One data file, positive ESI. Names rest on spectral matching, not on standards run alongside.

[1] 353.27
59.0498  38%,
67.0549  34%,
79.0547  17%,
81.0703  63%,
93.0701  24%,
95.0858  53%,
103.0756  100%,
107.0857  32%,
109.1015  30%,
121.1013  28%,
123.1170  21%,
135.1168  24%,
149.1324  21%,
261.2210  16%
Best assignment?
MG 18:3, C21H36O4, [M+H]+ (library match). Double-bond position and branching are not determined. Observed at 5.1 min.
Peak assignments: m/z 59.0498 C3H7O+; m/z 67.0549 C5H7+; m/z 79.0547 C6H7+; m/z 81.0703 C6H9+; m/z 93.0701 C7H9+; m/z 95.0858 C7H11+; m/z 103.0756 C5H11O2+; m/z 107.0857 C8H11+; m/z 109.1015 C8H13+; m/z 121.1013 C9H13+; m/z 123.1170 C9H15+; m/z 135.1168 C10H15+; m/z 149.1324 C11H17+; m/z 261.2210 C18H29O+

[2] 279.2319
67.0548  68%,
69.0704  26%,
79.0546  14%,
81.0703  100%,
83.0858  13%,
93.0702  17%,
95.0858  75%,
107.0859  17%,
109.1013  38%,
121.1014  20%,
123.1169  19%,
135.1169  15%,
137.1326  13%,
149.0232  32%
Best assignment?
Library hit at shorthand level: FA 18:2;O | C18H32O3 | [M+H-H2O]+. Only the carbons, unsaturation and extra oxygens of the chain are known. Observed at 4.9 min.
Peak assignments: m/z 67.0548 C5H7+; m/z 69.0704 C5H9+; m/z 79.0546 C6H7+; m/z 81.0703 C6H9+; m/z 83.0858 C6H11+; m/z 93.0702 C7H9+; m/z 95.0858 C7H11+; m/z 107.0859 C8H11+; m/z 109.1013 C8H13+; m/z 121.1014 C9H13+; m/z 123.1169 C9H15+; m/z 135.1169 C10H15+; m/z 137.1326 C10H17+

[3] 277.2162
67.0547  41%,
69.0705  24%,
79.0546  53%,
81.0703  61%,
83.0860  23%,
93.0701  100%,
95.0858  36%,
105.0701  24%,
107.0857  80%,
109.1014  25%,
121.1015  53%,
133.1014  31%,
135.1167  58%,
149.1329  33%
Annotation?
Lipid FA 18:3;O (C18H30O3, [M+H-H2O]+), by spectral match. Only the carbons, unsaturation and extra oxygens of the chain are known. Observed at 5.1 min.
Peak assignments: m/z 67.0547 C5H7+; m/z 69.0705 C5H9+; m/z 79.0546 C6H7+; m/z 81.0703 C6H9+; m/z 83.0860 C6H11+; m/z 93.0701 C7H9+; m/z 95.0858 C7H11+; m/z 105.0701 C8H9+; m/z 107.0857 C8H11+; m/z 109.1014 C8H13+; m/z 121.1015 C9H13+; m/z 133.1014 C10H13+; m/z 135.1167 C10H15+; m/z 149.1329 C11H17+

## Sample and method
Sample origin: Euphorbiaceae
Instrument: Q-Exactive Plus
Preparation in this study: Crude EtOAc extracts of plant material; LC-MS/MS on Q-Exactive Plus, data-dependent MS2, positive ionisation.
Method: Q-Exactive Plus, ddMS2, positive mode
Setting: New Caledonia
Material: plant crude extract
Extract: ethyl acetate
Title: New Caledonian Euphorbiaceae part2
